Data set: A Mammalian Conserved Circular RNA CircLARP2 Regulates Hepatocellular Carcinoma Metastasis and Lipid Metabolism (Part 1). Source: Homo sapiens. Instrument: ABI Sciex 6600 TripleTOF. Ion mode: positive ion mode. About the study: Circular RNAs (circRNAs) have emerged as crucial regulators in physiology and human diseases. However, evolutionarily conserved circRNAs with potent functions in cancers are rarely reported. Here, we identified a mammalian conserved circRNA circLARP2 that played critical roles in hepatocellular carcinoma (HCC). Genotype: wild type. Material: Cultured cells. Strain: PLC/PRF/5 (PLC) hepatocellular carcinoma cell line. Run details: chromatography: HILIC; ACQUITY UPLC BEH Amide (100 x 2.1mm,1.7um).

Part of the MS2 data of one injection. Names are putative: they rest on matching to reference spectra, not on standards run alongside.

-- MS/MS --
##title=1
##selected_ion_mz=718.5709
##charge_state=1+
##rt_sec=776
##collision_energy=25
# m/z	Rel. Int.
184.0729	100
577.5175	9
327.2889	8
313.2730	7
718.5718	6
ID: [M+H]+ of PC O-32:1, C40H80NO7P (rule-based lipid annotation). Sum composition; the individual chains are not resolved.
Annotated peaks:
- 184.0729 C5H15NO4P+
- 313.2730 C19H37O3+
- 327.2889 C20H39O3+
- 718.5718 C40H81NO7P+ (precursor)

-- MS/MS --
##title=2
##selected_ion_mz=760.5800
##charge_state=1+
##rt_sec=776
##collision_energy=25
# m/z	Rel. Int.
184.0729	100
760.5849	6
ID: Likely formula C42H82NO8P ([M+H]+, ion C42H83NO8P+).
Annotated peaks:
- 184.0729 C5H15NO4P+
- 760.5849 C42H83NO8P+ (precursor)

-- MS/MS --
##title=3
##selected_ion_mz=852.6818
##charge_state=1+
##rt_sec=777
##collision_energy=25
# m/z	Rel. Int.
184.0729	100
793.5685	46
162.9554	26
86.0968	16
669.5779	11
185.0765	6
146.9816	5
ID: Likely formula C50H94NO7P ([M+H]+, ion C50H95NO7P+). Class: Glycerophospholipids.
Annotated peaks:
- 86.0968 C5H12N+
- 184.0729 C5H15NO4P+

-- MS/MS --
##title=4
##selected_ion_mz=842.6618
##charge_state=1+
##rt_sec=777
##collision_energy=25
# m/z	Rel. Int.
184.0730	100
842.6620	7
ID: Likely formula C48H92NO8P ([M+H]+, ion C48H93NO8P+).
Annotated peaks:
- 184.0730 C5H15NO4P+
- 842.6620 C48H93NO8P+ (precursor)

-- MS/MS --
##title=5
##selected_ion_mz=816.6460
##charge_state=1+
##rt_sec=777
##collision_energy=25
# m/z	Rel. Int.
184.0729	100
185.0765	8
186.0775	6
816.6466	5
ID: Level 3: PC 38:1 | C46H90NO8P | [M+H]+.
Annotated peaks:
- 184.0729 C5H15NO4P+
- 816.6466 C46H91NO8P+ (precursor)

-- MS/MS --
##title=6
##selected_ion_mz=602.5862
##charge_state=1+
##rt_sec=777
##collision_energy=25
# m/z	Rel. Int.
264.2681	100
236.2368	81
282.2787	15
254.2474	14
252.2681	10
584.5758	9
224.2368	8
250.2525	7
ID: Composition C40H76NO2+; not identified further. Class: Sphingolipids.
Annotated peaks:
- 224.2368 C15H30N+
- 236.2368 C16H30N+
- 250.2525 C17H32N+
- 252.2681 C17H34N+
- 254.2474 C16H32NO+
- 264.2681 C18H34N+
- 282.2787 C18H36NO+
- 584.5758 C40H74NO+ (H2O lost)

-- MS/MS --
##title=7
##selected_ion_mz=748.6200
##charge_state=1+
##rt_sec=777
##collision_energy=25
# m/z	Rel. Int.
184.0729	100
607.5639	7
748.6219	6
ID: [M+H]+ of PC O-34:0, C42H86NO7P (rule-based lipid annotation).
Annotated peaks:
- 184.0729 C5H15NO4P+
- 748.6219 C42H87NO7P+ (precursor)

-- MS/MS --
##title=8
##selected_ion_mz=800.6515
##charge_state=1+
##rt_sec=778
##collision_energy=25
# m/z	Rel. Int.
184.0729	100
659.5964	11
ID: [M+H]+ of PC O-38:2, C46H90NO7P (rule-based lipid annotation).
Annotated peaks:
- 184.0729 C5H15NO4P+
- 659.5964 C43H79O4+ (C3H12NO3P lost)

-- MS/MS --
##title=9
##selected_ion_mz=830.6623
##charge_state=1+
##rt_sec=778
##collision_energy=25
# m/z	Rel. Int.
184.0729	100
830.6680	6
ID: Composition C47H93NO8P+; not identified further. Class: Glycerophospholipids.
Annotated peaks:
- 184.0729 C5H15NO4P+
- 830.6680 C47H93NO8P+ (precursor)

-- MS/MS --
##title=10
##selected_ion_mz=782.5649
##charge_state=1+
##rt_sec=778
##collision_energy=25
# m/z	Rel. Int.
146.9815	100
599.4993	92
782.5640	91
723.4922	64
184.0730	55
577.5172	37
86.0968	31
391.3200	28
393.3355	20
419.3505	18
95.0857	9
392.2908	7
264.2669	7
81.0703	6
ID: [M+Na]+ of PC 34:1, C42H82NO8P.
Annotated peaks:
- 81.0703 C6H9+
- 86.0968 C5H12N+
- 95.0857 C7H11+
- 146.9815 C2H5NaO4P+
- 264.2669 C16H35NNa+
- 419.3505 C25H48NaO3+
- 577.5172 C35H70NaO4+
- 723.4922 C39H73NaO8P+ (C3H9N lost)
- 782.5640 C42H82NNaO8P+ (precursor)

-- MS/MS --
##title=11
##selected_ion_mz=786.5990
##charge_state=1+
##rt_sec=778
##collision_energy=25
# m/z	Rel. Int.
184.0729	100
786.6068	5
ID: Composition C44H85NO8P+; not identified further. Class: Glycerophospholipids.
Annotated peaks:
- 184.0729 C5H15NO4P+
- 786.6068 C44H85NO8P+ (precursor)

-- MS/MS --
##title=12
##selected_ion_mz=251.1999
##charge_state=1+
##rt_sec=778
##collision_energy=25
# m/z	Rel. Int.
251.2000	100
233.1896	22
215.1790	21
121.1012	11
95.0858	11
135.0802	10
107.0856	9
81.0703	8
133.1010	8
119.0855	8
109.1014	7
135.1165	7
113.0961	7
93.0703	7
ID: Composition C16H27O2+; not identified further.
Annotated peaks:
- 81.0703 C6H9+ (C10H18O2 lost)
- 93.0703 C7H9+ (C9H18O2 lost)
- 95.0858 C7H11+ (C9H16O2 lost)
- 107.0856 C8H11+ (C8H16O2 lost)
- 109.1014 C8H13+ (C8H14O2 lost)
- 113.0961 C7H13O+ (C9H14O lost)
- 119.0855 C9H11+ (C7H16O2 lost)
- 121.1012 C9H13+ (C7H14O2 lost)
- 133.1010 C10H13+ (C6H14O2 lost)
- 135.0802 C9H11O+ (C7H16O lost)
- 135.1165 C10H15+ (C6H12O2 lost)
- 215.1790 C16H23+ (2 H2O lost)
- 233.1896 C16H25O+ (H2O lost)
- 251.2000 C16H27O2+ (precursor)

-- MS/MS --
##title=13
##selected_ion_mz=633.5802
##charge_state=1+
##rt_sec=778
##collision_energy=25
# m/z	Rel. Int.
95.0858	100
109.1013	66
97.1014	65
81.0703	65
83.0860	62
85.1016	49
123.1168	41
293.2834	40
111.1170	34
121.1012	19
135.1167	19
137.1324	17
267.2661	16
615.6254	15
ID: Composition C41H77O4+; not identified further.
Annotated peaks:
- 81.0703 C6H9+
- 83.0860 C6H11+
- 85.1016 C6H13+
- 95.0858 C7H11+
- 97.1014 C7H13+
- 109.1013 C8H13+
- 111.1170 C8H15+
- 121.1012 C9H13+
- 123.1168 C9H15+
- 135.1167 C10H15+
- 137.1324 C10H17+
- 293.2834 C20H37O+

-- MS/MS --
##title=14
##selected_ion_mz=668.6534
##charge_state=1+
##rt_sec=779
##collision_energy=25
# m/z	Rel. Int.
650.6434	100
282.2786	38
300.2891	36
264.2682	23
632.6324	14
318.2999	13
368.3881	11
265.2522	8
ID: Composition C42H86NO4+; not identified further.
Annotated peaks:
- 264.2682 C18H34N+
- 265.2522 C18H33O+
- 282.2786 C18H36NO+
- 300.2891 C18H38NO2+
- 318.2999 C18H40NO3+
- 368.3881 C24H50NO+
- 632.6324 C42H82NO2+ (2 H2O lost)
- 650.6434 C42H84NO3+ (H2O lost)

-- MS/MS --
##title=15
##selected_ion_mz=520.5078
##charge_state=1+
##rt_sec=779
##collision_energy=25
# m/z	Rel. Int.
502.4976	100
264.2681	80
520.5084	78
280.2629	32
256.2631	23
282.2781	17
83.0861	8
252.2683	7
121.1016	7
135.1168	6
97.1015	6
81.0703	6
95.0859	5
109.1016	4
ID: Lipid: Cer 18:1;O2/16:0 (C34H67NO3, [M+H-H2O]+).
Annotated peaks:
- 81.0703 C6H9+
- 83.0861 C6H11+
- 95.0859 C7H11+
- 97.1015 C7H13+
- 109.1016 C8H13+
- 121.1016 C9H13+
- 135.1168 C10H15+
- 252.2683 C17H34N+
- 256.2631 C16H34NO+
- 264.2681 C18H34N+
- 280.2629 C18H34NO+
- 502.4976 C34H64NO+ (H2O lost)
- 520.5084 C34H66NO2+ (precursor)

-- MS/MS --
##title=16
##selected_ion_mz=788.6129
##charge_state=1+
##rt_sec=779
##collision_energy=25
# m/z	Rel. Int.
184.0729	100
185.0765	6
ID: Likely formula C44H86NO8P ([M+H]+, ion C44H87NO8P+).
Annotated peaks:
- 184.0729 C5H15NO4P+

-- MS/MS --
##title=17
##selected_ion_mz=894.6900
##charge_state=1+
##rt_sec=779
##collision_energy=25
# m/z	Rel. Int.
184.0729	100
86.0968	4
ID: Lipid: PC 44:4 (C52H96NO8P, [M+H]+).
Annotated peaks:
- 86.0968 C5H12N+
- 184.0729 C5H15NO4P+

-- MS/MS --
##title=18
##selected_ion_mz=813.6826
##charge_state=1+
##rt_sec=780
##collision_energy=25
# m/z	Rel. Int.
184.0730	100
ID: Likely formula C47H93N2O6P ([M+H]+, ion C47H94N2O6P+). Class: Sphingolipids.
Annotated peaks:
- 184.0730 C5H15NO4P+

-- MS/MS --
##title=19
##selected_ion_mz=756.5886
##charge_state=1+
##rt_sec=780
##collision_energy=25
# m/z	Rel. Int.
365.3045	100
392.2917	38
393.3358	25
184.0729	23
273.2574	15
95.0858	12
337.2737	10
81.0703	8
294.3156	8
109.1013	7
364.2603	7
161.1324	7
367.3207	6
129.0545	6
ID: Composition C43H83NO7P+; not identified further.
Annotated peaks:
- 81.0703 C6H9+
- 95.0858 C7H11+
- 109.1013 C8H13+
- 129.0545 C6H9O3+
- 161.1324 C12H17+
- 184.0729 C5H15NO4P+
- 273.2574 C20H33+
- 294.3156 C20H40N+
- 337.2737 C21H37O3+
- 364.2603 C18H39NO4P+
- 365.3045 C23H41O3+
- 367.3207 C23H43O3+
- 392.2917 C20H43NO4P+
- 393.3358 C25H45O3+

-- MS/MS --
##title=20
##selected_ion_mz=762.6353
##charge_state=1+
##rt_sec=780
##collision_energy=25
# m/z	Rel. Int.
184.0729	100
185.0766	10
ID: ether phosphatidylcholine; PC O-35:0; C43H88NO7P; [M+H]+.
Annotated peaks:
- 184.0729 C5H15NO4P+

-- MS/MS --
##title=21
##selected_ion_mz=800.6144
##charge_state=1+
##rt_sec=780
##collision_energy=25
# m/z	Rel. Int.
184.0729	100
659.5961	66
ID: Composition C45H87NO8P+; not identified further. Class: Glycerophospholipids.
Annotated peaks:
- 184.0729 C5H15NO4P+
- 659.5961 C43H79O4+ (C2H8NO4P lost)

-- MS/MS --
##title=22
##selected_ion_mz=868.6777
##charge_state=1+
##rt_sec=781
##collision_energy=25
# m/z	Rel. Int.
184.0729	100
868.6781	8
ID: Likely formula C50H94NO8P ([M+H]+, ion C50H95NO8P+). Class: Glycerophospholipids.
Annotated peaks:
- 184.0729 C5H15NO4P+
- 868.6781 C50H95NO8P+ (precursor)

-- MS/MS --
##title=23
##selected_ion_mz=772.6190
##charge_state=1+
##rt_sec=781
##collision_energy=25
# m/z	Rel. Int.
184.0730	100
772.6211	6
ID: Level 3: PC O-36:2 | C44H86NO7P | [M+H]+.
Annotated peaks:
- 184.0730 C5H15NO4P+
- 772.6211 C44H87NO7P+ (precursor)

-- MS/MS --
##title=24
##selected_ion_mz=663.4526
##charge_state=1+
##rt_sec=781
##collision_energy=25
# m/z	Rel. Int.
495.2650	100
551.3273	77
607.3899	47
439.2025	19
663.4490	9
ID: Neutral formula C42H63O4P ([M+H]+); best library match Tris(2,4-di-tert-butylphenyl)phosphate, SMILES c1(C(C)(C)C)ccc(OP(=O)(Oc2ccc(C(C)(C)C)cc2C(C)(C)C)Oc2ccc(C(C)(C)C)cc2C(C)(C)C)c(C(C)(C)C)c1. Compound class: Organic acids and derivatives / Organic phosphoric acids and derivatives.
Annotated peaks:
- 439.2025 C26H32O4P+
- 495.2650 C30H40O4P+ (C12H24 lost)
- 551.3273 C34H48O4P+ (C8H16 lost)
- 607.3899 C38H56O4P+ (C4H8 lost)
- 663.4490 C42H64O4P+ (precursor)

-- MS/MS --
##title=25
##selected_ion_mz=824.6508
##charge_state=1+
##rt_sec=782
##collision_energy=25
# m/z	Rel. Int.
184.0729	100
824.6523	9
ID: [M+H]+ of PC O-40:4, C48H90NO7P (rule-based lipid annotation).
Annotated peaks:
- 184.0729 C5H15NO4P+
- 824.6523 C48H91NO7P+ (precursor)

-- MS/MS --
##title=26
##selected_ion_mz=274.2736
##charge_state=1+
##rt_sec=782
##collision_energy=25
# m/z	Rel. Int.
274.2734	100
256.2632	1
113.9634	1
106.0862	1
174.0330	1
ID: Composition C16H36NO2+; not identified further.
Annotated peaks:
- 106.0862 C4H12NO2+ (C12H24 lost)
- 256.2632 C16H34NO+ (H2O lost)
- 274.2734 C16H36NO2+ (precursor)
Candidates, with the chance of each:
- Palmitic acid, CCCCCCCCCCCCCCCC(=O)O as [M+NH4]+ (0.30)
- Lauryldiethanolamine, CCCCCCCCCCCCN(CCO)CCO as [M+H]+ (0.06)
- other (0.64)

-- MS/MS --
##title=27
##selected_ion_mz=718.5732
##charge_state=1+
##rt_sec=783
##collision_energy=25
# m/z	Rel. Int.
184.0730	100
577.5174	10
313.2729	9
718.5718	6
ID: Level 3: PC O-32:1 | C40H80NO7P | [M+H]+.
Annotated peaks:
- 184.0730 C5H15NO4P+
- 313.2729 C19H37O3+
- 718.5718 C40H81NO7P+ (precursor)

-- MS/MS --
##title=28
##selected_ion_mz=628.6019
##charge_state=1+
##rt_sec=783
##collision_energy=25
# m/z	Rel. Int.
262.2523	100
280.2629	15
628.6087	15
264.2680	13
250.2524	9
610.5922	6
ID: Composition C42H78NO2+; not identified further.
Annotated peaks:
- 250.2524 C17H32N+
- 262.2523 C18H32N+
- 264.2680 C18H34N+
- 280.2629 C18H34NO+
- 610.5922 C42H76NO+ (H2O lost)
- 628.6087 C42H78NO2+ (precursor)

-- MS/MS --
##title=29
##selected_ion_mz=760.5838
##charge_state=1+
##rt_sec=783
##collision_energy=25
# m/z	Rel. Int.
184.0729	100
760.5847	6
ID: Likely formula C42H82NO8P ([M+H]+, ion C42H83NO8P+). Class: Glycerophospholipids.
Annotated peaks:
- 184.0729 C5H15NO4P+
- 760.5847 C42H83NO8P+ (precursor)

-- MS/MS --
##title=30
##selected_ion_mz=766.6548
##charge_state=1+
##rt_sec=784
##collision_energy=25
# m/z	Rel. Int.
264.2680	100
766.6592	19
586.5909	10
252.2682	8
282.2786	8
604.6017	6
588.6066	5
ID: Likely formula C46H89NO8 ([M+H-H2O]+, ion C46H88NO7+). Class: Sphingolipids.
Annotated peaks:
- 252.2682 C17H34N+
- 264.2680 C18H34N+
- 282.2786 C18H36NO+
- 586.5909 C40H76NO+ (C6H12O6 lost)
- 588.6066 C40H78NO+ (C6H10O6 lost)
- 604.6017 C40H78NO2+ (C6H10O5 lost)
- 766.6592 C46H88NO7+ (precursor)
